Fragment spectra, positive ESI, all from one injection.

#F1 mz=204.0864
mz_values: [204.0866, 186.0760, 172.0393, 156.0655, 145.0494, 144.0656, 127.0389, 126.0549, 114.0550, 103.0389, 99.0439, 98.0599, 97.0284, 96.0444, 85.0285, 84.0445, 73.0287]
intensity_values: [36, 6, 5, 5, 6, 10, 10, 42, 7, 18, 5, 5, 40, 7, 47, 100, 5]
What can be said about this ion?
Composition C8H14NO5+; not identified further. Class: Organooxygen compounds. It comes off at 517 s.
Fragment ions: 204.0866: precursor | 186.0760: C8H12NO4+ | 156.0655: C7H10NO3+ | 145.0494: C6H9O4+ | 144.0656: C6H10NO3+ | 127.0389: C6H7O3+ | 126.0549: C6H8NO2+ | 114.0550: C5H8NO2+ | 103.0389: C4H7O3+ | 99.0439: C5H7O2+ | 98.0599: C5H8NO+ | 97.0284: C5H5O2+ | 96.0444: C5H6NO+ | 85.0285: C4H5O2+ | 84.0445: C4H6NO+ | 73.0287: C3H5O2+
Ranked candidates: CC1=NC2C(O1)OC(CO)C(O)C2O as [M+H]+, p=20% | N-acetylglucosamine, CC(=O)NC1C(O)OC(CO)C(O)C1O as [M+H-H2O]+, p=5% | other, p=75%

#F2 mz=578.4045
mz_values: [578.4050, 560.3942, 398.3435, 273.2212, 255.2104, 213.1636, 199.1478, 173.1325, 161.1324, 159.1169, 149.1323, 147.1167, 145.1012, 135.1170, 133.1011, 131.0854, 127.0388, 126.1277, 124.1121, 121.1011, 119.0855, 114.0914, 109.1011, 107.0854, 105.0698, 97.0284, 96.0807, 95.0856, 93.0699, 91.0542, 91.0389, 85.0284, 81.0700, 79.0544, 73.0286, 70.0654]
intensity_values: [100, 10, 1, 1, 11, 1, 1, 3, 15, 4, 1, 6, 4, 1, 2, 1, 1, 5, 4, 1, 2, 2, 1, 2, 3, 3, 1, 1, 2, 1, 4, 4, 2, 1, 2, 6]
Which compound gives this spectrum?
Composition C33H56NO7+; not identified further. Class: Steroids and steroid derivatives. It comes off at 512 s.
Fragment ions: 578.4050: precursor | 560.3942: C33H54NO6+ | 273.2212: C19H29O+ | 255.2104: C19H27+ | 213.1636: C16H21+ | 199.1478: C15H19+ | 173.1325: C13H17+ | 161.1324: C12H17+ | 159.1169: C12H15+ | 149.1323: C11H17+ | 147.1167: C11H15+ | 145.1012: C11H13+ | 135.1170: C10H15+ | 133.1011: C10H13+ | 131.0854: C10H11+ | 127.0388: C6H7O3+ | 126.1277: C8H16N+ | 124.1121: C8H14N+ | 121.1011: C9H13+ | 119.0855: C9H11+ | 114.0914: C6H12NO+ | 109.1011: C8H13+ | 107.0854: C8H11+ | 105.0698: C8H9+ | 97.0284: C5H5O2+ | 96.0807: C6H10N+ | 95.0856: C7H11+ | 93.0699: C7H9+ | 91.0542: C7H7+ | 91.0389: C3H7O3+ | 85.0284: C4H5O2+ | 81.0700: C6H9+ | 79.0544: C6H7+ | 73.0286: C3H5O2+ | 70.0654: C4H8N+

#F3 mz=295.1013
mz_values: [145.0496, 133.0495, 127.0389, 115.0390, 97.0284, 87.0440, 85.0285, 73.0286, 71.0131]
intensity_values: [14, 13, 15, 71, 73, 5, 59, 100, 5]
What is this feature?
Composition C11H19O9+; not identified further. It comes off at 513 s.
Fragment ions: 145.0496: C6H9O4+ | 133.0495: C5H9O4+ | 127.0389: C6H7O3+ | 115.0390: C5H7O3+ | 97.0284: C5H5O2+ | 87.0440: C4H7O2+ | 85.0285: C4H5O2+ | 73.0286: C3H5O2+ | 71.0131: C3H3O2+

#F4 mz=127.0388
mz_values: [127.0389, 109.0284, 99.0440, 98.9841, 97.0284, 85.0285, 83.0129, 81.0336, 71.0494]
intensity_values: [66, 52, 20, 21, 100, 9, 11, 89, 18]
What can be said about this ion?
Composition C6H7O3+; not identified further. Possibly formed in the source. It comes off at 515 s.
Fragment ions: 127.0389: precursor | 109.0284: C6H5O2+ | 99.0440: C5H7O2+ | 97.0284: C5H5O2+ | 85.0285: C4H5O2+ | 83.0129: C4H3O2+ | 81.0336: C5H5O+ | 71.0494: C4H7O+

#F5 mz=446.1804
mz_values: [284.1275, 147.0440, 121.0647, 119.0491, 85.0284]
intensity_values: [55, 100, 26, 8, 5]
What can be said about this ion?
Composition C23H28NO8+; not identified further. Class: Organooxygen compounds. It comes off at 510 s.
Fragment ions: 284.1275: C17H18NO3+ | 147.0440: C9H7O2+ | 121.0647: C8H9O+ | 119.0491: C8H7O+ | 85.0284: C4H5O2+

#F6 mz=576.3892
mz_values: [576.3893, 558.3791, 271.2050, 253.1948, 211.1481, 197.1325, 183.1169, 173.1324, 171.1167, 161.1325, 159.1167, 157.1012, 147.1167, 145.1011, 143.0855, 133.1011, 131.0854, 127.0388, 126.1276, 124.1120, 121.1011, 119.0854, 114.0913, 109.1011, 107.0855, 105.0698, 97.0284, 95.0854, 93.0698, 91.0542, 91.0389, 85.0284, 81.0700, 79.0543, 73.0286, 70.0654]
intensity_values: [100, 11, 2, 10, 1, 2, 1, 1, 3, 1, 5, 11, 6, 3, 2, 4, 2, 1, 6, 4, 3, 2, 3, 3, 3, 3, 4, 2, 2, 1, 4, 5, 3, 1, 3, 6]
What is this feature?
Composition C33H54NO7+; not identified further. Class: Steroids and steroid derivatives. It comes off at 508 s.
Fragment ions: 576.3893: precursor | 558.3791: C33H52NO6+ | 271.2050: C19H27O+ | 253.1948: C19H25+ | 211.1481: C16H19+ | 197.1325: C15H17+ | 183.1169: C14H15+ | 173.1324: C13H17+ | 171.1167: C13H15+ | 161.1325: C12H17+ | 159.1167: C12H15+ | 157.1012: C12H13+ | 147.1167: C11H15+ | 145.1011: C11H13+ | 143.0855: C11H11+ | 133.1011: C10H13+ | 131.0854: C10H11+ | 127.0388: C6H7O3+ | 126.1276: C8H16N+ | 124.1120: C8H14N+ | 121.1011: C9H13+ | 119.0854: C9H11+ | 114.0913: C6H12NO+ | 109.1011: C8H13+ | 107.0855: C8H11+ | 105.0698: C8H9+ | 97.0284: C5H5O2+ | 95.0854: C7H11+ | 93.0698: C7H9+ | 91.0542: C7H7+ | 91.0389: C3H7O3+ | 85.0284: C4H5O2+ | 81.0700: C6H9+ | 79.0543: C6H7+ | 73.0286: C3H5O2+ | 70.0654: C4H8N+

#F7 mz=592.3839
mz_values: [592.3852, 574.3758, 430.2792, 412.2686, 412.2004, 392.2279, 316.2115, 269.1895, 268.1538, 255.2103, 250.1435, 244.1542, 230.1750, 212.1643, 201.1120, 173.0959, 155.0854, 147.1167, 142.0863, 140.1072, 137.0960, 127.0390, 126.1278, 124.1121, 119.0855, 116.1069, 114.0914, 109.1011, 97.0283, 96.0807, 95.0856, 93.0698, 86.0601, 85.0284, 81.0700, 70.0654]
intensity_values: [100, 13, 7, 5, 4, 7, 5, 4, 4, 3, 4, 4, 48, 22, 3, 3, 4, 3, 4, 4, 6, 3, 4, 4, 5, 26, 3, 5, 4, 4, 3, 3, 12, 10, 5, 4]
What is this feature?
Composition C33H54NO8+; not identified further. It comes off at 510 s.
Fragment ions: 592.3852: precursor | 574.3758: C33H52NO7+ | 430.2792: C22H40NO7+ | 412.2686: C22H38NO6+ | 392.2279: C18H34NO8+ | 316.2115: C16H30NO5+ | 269.1895: C19H25O+ | 268.1538: C14H22NO4+ | 255.2103: C19H27+ | 250.1435: C14H20NO3+ | 244.1542: C12H22NO4+ | 230.1750: C12H24NO3+ | 212.1643: C12H22NO2+ | 201.1120: C10H17O4+ | 173.0959: C12H13O+ | 155.0854: C12H11+ | 147.1167: C11H15+ | 142.0863: C7H12NO2+ | 140.1072: C8H14NO+ | 137.0960: C9H13O+ | 127.0390: C6H7O3+ | 126.1278: C8H16N+ | 124.1121: C8H14N+ | 119.0855: C9H11+ | 116.1069: C6H14NO+ | 114.0914: C6H12NO+ | 109.1011: C8H13+ | 97.0283: C5H5O2+ | 96.0807: C6H10N+ | 95.0856: C7H11+ | 93.0698: C7H9+ | 86.0601: C4H8NO+ | 85.0284: C4H5O2+ | 81.0700: C6H9+ | 70.0654: C4H8N+

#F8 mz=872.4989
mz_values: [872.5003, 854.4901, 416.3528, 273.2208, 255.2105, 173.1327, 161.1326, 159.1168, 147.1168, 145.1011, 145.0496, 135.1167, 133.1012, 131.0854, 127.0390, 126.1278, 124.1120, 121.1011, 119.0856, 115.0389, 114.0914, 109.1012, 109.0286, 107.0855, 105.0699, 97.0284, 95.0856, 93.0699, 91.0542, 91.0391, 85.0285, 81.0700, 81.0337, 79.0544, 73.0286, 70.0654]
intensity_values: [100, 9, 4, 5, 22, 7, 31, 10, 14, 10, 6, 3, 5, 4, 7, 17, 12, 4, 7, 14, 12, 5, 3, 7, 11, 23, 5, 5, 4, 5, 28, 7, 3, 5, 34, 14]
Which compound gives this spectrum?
Ion C44H74NO16+, likely [M+H]+ of C44H73NO16; structure open. Class: Steroids and steroid derivatives. It comes off at 513 s.
Fragment ions: 872.5003: precursor | 854.4901: C44H72NO15+ | 416.3528: C27H46NO2+ | 273.2208: C19H29O+ | 255.2105: C19H27+ | 173.1327: C13H17+ | 161.1326: C12H17+ | 159.1168: C12H15+ | 147.1168: C11H15+ | 145.1011: C11H13+ | 145.0496: C6H9O4+ | 135.1167: C10H15+ | 133.1012: C10H13+ | 131.0854: C10H11+ | 127.0390: C6H7O3+ | 126.1278: C8H16N+ | 124.1120: C8H14N+ | 121.1011: C9H13+ | 119.0856: C9H11+ | 115.0389: C5H7O3+ | 114.0914: C6H12NO+ | 109.1012: C8H13+ | 109.0286: C6H5O2+ | 107.0855: C8H11+ | 105.0699: C8H9+ | 97.0284: C5H5O2+ | 95.0856: C7H11+ | 93.0699: C7H9+ | 91.0542: C7H7+ | 91.0391: C3H7O3+ | 85.0285: C4H5O2+ | 81.0700: C6H9+ | 81.0337: C5H5O+ | 79.0544: C6H7+ | 73.0286: C3H5O2+ | 70.0654: C4H8N+
Ranked candidates for C44H73NO16 [M+H]+: CC1CCC2(NC1)OC1CC3C4CCC5CC(OC6OC(CO)C(OC7OC(CO)C(O)C(OC8OCC(O)C(O)C8O)C7O)C(O)C6O)CCC5(C)C4CCC3(C)C1C2C, p=9% | CC1CCC2(NC1)OC1CC3C4CCC5CC(OC6OC(CO)C(OC7OC(CO)C(O)C(O)C7OC7OCC(O)C(O)C7O)C(O)C6O)CCC5(C)C4CCC3(C)C1C2C, p=5% | CC1CCC2(NC1)OC1CC3C4CCC5CC(OC6OC(CO)C(O)C(OC7OCC(O)C(O)C7O)C6OC6OC(CO)C(O)C(O)C6O)CCC5(C)C4CCC3(C)C1C2C (in silico), p=3% | other, p=83%

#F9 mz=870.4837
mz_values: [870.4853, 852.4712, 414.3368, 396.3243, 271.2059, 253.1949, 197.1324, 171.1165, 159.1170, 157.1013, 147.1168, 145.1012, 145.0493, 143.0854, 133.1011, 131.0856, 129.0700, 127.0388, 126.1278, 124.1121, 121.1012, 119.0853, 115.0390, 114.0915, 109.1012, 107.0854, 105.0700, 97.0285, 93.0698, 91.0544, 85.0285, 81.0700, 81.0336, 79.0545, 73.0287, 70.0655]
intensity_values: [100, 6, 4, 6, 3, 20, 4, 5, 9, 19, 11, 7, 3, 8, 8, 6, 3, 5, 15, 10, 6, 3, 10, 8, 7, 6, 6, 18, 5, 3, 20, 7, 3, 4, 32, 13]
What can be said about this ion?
Ion C44H72NO16+, likely [M+H]+ of C44H71NO16; structure open. Class: Steroids and steroid derivatives. It comes off at 511 s.
Fragment ions: 870.4853: precursor | 852.4712: C44H70NO15+ | 414.3368: C27H44NO2+ | 271.2059: C19H27O+ | 253.1949: C19H25+ | 197.1324: C15H17+ | 171.1165: C13H15+ | 159.1170: C12H15+ | 157.1013: C12H13+ | 147.1168: C11H15+ | 145.1012: C11H13+ | 145.0493: C6H9O4+ | 143.0854: C11H11+ | 133.1011: C10H13+ | 131.0856: C10H11+ | 129.0700: C10H9+ | 127.0388: C6H7O3+ | 126.1278: C8H16N+ | 124.1121: C8H14N+ | 121.1012: C9H13+ | 119.0853: C9H11+ | 115.0390: C5H7O3+ | 114.0915: C6H12NO+ | 109.1012: C8H13+ | 107.0854: C8H11+ | 105.0700: C8H9+ | 97.0285: C5H5O2+ | 93.0698: C7H9+ | 91.0544: C7H7+ | 85.0285: C4H5O2+ | 81.0700: C6H9+ | 81.0336: C5H5O+ | 79.0545: C6H7+ | 73.0287: C3H5O2+ | 70.0655: C4H8N+
Ranked candidates for C44H71NO16 [M+H]+: CC1CCC2(NC1)OC1CC3C4CC=C5CC(OC6OC(COC7OC(COC8OCC(O)C(O)C8O)C(O)C(O)C7O)C(O)C(O)C6O)CCC5(C)C4CCC3(C)C1C2C, p=9% | CC1CCC2(NC1)OC1CC3C4CC=C5CC(OC6OC(CO)C(OC7OC(CO)C(O)C(OC8OCC(O)C(O)C8O)C7O)C(O)C6O)CCC5(C)C4CCC3(C)C1C2C (in silico), p=7% | other, p=84%

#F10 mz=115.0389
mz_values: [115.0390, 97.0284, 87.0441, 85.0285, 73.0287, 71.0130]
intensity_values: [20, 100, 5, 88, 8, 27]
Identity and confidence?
Composition C5H7O3+; not identified further. It comes off at 514 s.
Fragment ions: 115.0390: precursor | 97.0284: C5H5O2+ | 87.0441: C4H7O2+ | 85.0285: C4H5O2+ | 73.0287: C3H5O2+ | 71.0130: C3H3O2+

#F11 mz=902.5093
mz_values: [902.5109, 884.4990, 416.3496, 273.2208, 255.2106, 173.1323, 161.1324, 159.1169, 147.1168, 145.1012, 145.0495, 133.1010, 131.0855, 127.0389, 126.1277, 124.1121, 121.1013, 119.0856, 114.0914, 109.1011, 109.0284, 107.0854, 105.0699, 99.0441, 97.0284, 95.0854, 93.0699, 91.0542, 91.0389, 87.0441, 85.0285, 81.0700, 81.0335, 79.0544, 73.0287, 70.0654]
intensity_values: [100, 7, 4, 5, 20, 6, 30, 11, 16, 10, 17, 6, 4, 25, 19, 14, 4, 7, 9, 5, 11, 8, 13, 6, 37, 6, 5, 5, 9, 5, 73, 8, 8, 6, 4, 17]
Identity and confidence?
Ion C45H76NO17+, likely [M+H]+ of C45H75NO17; structure open. Class: Steroids and steroid derivatives. It comes off at 515 s.
Fragment ions: 902.5109: precursor | 884.4990: C45H74NO16+ | 273.2208: C19H29O+ | 255.2106: C19H27+ | 173.1323: C13H17+ | 161.1324: C12H17+ | 159.1169: C12H15+ | 147.1168: C11H15+ | 145.1012: C11H13+ | 145.0495: C6H9O4+ | 133.1010: C10H13+ | 131.0855: C10H11+ | 127.0389: C6H7O3+ | 126.1277: C8H16N+ | 124.1121: C8H14N+ | 121.1013: C9H13+ | 119.0856: C9H11+ | 114.0914: C6H12NO+ | 109.1011: C8H13+ | 109.0284: C6H5O2+ | 107.0854: C8H11+ | 105.0699: C8H9+ | 99.0441: C5H7O2+ | 97.0284: C5H5O2+ | 95.0854: C7H11+ | 93.0699: C7H9+ | 91.0542: C7H7+ | 91.0389: C3H7O3+ | 87.0441: C4H7O2+ | 85.0285: C4H5O2+ | 81.0700: C6H9+ | 81.0335: C5H5O+ | 79.0544: C6H7+ | 73.0287: C3H5O2+ | 70.0654: C4H8N+
Ranked candidates for C45H75NO17 [M+H]+: CC1CCC2(NC1)OC1CC3C4CCC5CC(OC6OC(CO)C(OC7OC(CO)C(O)C(O)C7OC7OC(CO)C(O)C(O)C7O)C(O)C6O)CCC5(C)C4CCC3(C)C1C2C, p=27% | CC1CCC2(NC1)OC1CC3C4CCC5CC(OC6OC(CO)C(O)C(OC7OC(CO)C(O)C(O)C7O)C6OC6OC(CO)C(O)C(O)C6O)CCC5(C)C4CCC3(C)C1C2C (in silico), p=5% | other, p=68%

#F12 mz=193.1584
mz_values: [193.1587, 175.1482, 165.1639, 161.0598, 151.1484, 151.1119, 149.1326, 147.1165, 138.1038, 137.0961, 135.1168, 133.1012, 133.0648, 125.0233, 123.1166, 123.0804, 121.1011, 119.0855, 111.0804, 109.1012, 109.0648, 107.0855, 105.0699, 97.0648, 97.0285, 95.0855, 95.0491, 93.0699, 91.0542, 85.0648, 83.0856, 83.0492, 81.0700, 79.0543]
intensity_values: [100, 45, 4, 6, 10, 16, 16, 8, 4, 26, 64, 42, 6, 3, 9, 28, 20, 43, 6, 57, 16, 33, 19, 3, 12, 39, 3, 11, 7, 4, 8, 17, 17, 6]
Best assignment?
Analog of b-Caryophyllene oxide (C=C1CCC2OC2(C)CCC2C1CC2(C)C); mass difference -28.0313, -C2H4. So [M+H]+ of C13H20O. The link is tentative. It comes off at 510 s.
Fragment ions: 193.1587: precursor | 175.1482: C13H19+ | 151.1119: C10H15O+ | 149.1326: C11H17+ | 147.1165: C11H15+ | 137.0961: C9H13O+ | 135.1168: C10H15+ | 133.1012: C10H13+ | 123.1166: C9H15+ | 123.0804: C8H11O+ | 121.1011: C9H13+ | 119.0855: C9H11+ | 111.0804: C7H11O+ | 109.1012: C8H13+ | 109.0648: C7H9O+ | 107.0855: C8H11+ | 105.0699: C8H9+ | 97.0648: C6H9O+ | 95.0855: C7H11+ | 95.0491: C6H7O+ | 93.0699: C7H9+ | 91.0542: C7H7+ | 85.0648: C5H9O+ | 83.0856: C6H11+ | 83.0492: C5H7O+ | 81.0700: C6H9+ | 79.0543: C6H7+

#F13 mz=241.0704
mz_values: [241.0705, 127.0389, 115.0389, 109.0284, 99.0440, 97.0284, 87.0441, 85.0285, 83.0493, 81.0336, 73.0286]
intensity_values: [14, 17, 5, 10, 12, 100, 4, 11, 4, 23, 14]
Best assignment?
Composition C11H13O6+; not identified further. It comes off at 514 s.
Fragment ions: 241.0705: precursor | 127.0389: C6H7O3+ | 115.0389: C5H7O3+ | 109.0284: C6H5O2+ | 99.0440: C5H7O2+ | 97.0284: C5H5O2+ | 87.0441: C4H7O2+ | 85.0285: C4H5O2+ | 83.0493: C5H7O+ | 81.0336: C5H5O+ | 73.0286: C3H5O2+

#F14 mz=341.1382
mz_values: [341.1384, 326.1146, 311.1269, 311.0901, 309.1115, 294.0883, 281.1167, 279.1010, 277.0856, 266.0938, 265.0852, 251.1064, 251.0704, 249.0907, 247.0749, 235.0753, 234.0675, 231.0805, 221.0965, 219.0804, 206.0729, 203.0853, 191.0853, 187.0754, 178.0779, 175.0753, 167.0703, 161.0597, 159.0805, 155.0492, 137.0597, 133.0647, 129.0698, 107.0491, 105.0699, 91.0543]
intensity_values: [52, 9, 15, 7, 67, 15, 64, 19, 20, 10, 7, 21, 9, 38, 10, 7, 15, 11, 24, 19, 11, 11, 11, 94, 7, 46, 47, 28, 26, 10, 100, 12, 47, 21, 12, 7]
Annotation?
Composition C20H21O5+; not identified further. It comes off at 511 s.
Fragment ions: 341.1384: precursor | 311.1269: C19H19O4+ | 311.0901: C18H15O5+ | 309.1115: C19H17O4+ | 294.0883: C18H14O4+• | 281.1167: C18H17O3+ | 279.1010: C18H15O3+ | 277.0856: C18H13O3+ | 266.0938: C17H14O3+• | 265.0852: C17H13O3+ | 251.1064: C17H15O2+ | 251.0704: C16H11O3+ | 249.0907: C17H13O2+ | 247.0749: C17H11O2+ | 235.0753: C16H11O2+ | 234.0675: C16H10O2+• | 231.0805: C17H11O+ | 221.0965: C16H13O+ | 219.0804: C16H11O+ | 206.0729: C15H10O+• | 203.0853: C16H11+ | 191.0853: C15H11+ | 187.0754: C12H11O2+ | 175.0753: C11H11O2+ | 167.0703: C9H11O3+ | 161.0597: C10H9O2+ | 159.0805: C11H11O+ | 155.0492: C11H7O+ | 137.0597: C8H9O2+ | 133.0647: C9H9O+ | 129.0698: C10H9+ | 107.0491: C7H7O+ | 105.0699: C8H9+ | 91.0543: C7H7+

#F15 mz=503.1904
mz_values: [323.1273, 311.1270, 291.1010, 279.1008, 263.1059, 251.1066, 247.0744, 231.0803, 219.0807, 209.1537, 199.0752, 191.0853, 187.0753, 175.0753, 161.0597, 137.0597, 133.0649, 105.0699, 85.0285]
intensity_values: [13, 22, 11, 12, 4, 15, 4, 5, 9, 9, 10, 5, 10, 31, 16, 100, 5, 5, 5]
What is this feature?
Putatively Dehydrodiconiferyl alcohol 4-O-beta-D-glucopyranoside (C26H32O11, [M+H-H2O]+): COc1cc(C2Oc3c(OC)cc(C=CCO)cc3C2CO)ccc1OC1OC(CO)C(O)C(O)C1O No standard was run, so an isomer is possible. Class: Phenylpropanoids and polyketides > 2-arylbenzofuran flavonoids. It comes off at 511 s.
Fragment ions: 323.1273: C20H19O4+ | 311.1270: C19H19O4+ | 291.1010: C19H15O3+ | 279.1008: C18H15O3+ | 263.1059: C18H15O2+ | 251.1066: C17H15O2+ | 247.0744: C17H11O2+ | 231.0803: C17H11O+ | 219.0807: C16H11O+ | 199.0752: C13H11O2+ | 191.0853: C15H11+ | 187.0753: C12H11O2+ | 175.0753: C11H11O2+ | 161.0597: C10H9O2+ | 137.0597: C8H9O2+ | 133.0649: C9H9O+ | 105.0699: C8H9+ | 85.0285: C4H5O2+

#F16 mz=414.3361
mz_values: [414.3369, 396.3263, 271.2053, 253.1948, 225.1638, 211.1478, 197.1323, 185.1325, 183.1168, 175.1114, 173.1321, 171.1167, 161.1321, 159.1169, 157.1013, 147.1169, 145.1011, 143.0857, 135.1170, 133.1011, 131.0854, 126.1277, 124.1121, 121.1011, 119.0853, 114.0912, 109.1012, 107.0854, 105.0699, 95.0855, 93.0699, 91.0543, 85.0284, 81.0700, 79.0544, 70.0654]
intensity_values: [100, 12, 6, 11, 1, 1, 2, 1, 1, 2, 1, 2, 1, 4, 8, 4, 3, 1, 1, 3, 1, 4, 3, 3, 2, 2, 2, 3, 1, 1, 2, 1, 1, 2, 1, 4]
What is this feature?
Solasodine, C27H43NO2, [M+H]+, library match (level 2). SMILES CC1CCC2(NC1)OC1CC3C4CC=C5CC(O)CCC5(C)C4CCC3(C)C1C2C. Compound class: Lipids and lipid-like molecules > Steroids and steroid derivatives. It comes off at 517 s.
Fragment ions: 414.3369: precursor | 396.3263: C27H42NO+ | 271.2053: C19H27O+ | 253.1948: C19H25+ | 225.1638: C17H21+ | 211.1478: C16H19+ | 197.1323: C15H17+ | 185.1325: C14H17+ | 183.1168: C14H15+ | 175.1114: C12H15O+ | 173.1321: C13H17+ | 171.1167: C13H15+ | 161.1321: C12H17+ | 159.1169: C12H15+ | 157.1013: C12H13+ | 147.1169: C11H15+ | 145.1011: C11H13+ | 143.0857: C11H11+ | 135.1170: C10H15+ | 133.1011: C10H13+ | 131.0854: C10H11+ | 126.1277: C8H16N+ | 124.1121: C8H14N+ | 121.1011: C9H13+ | 119.0853: C9H11+ | 114.0912: C6H12NO+ | 109.1012: C8H13+ | 107.0854: C8H11+ | 105.0699: C8H9+ | 95.0855: C7H11+ | 93.0699: C7H9+ | 81.0700: C6H9+ | 79.0544: C6H7+ | 70.0654: C4H8N+

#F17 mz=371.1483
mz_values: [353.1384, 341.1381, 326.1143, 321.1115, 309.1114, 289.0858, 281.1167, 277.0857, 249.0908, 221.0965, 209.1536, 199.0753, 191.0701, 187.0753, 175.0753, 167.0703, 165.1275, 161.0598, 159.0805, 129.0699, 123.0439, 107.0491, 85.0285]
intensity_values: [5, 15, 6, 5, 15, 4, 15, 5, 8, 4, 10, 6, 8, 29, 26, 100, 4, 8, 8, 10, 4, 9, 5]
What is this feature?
Ion formula probably C21H23O6+. It comes off at 512 s.
Fragment ions: 353.1384: C21H21O5+ | 341.1381: C20H21O5+ | 321.1115: C20H17O4+ | 309.1114: C19H17O4+ | 289.0858: C19H13O3+ | 281.1167: C18H17O3+ | 277.0857: C18H13O3+ | 249.0908: C17H13O2+ | 221.0965: C16H13O+ | 199.0753: C13H11O2+ | 191.0701: C11H11O3+ | 187.0753: C12H11O2+ | 175.0753: C11H11O2+ | 167.0703: C9H11O3+ | 165.1275: C11H17O+ | 161.0598: C10H9O2+ | 159.0805: C11H11O+ | 129.0699: C10H9+ | 123.0439: C7H7O2+ | 107.0491: C7H7O+ | 85.0285: C4H5O2+

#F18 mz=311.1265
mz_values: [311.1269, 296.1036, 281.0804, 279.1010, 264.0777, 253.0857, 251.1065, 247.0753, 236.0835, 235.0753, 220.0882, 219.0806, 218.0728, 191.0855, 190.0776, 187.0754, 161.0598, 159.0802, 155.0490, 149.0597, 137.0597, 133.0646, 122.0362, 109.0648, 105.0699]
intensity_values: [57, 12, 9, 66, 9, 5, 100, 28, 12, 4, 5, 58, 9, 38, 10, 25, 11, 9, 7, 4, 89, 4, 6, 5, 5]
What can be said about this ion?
Composition C19H19O4+; not identified further. It comes off at 511 s.
Fragment ions: 311.1269: precursor | 296.1036: C18H16O4+• | 281.0804: C17H13O4+ | 279.1010: C18H15O3+ | 253.0857: C16H13O3+ | 251.1065: C17H15O2+ | 247.0753: C17H11O2+ | 236.0835: C16H12O2+• | 235.0753: C16H11O2+ | 219.0806: C16H11O+ | 191.0855: C15H11+ | 187.0754: C12H11O2+ | 161.0598: C10H9O2+ | 159.0802: C11H11O+ | 155.0490: C11H7O+ | 149.0597: C9H9O2+ | 137.0597: C8H9O2+ | 133.0646: C9H9O+ | 109.0648: C7H9O+ | 105.0699: C8H9+

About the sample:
Species: Solanum lycopersicum
MS platform: Q Exactive
Study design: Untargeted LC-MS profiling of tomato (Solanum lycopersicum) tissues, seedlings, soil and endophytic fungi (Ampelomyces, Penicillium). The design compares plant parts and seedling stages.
Sample: time: 3 days post planting; method: Scherzo column, positive ESI, Q Exactive; extract: methanol-water (1:1); material: Seedling
Project: Tomato Endophyte Positive Mode
Repository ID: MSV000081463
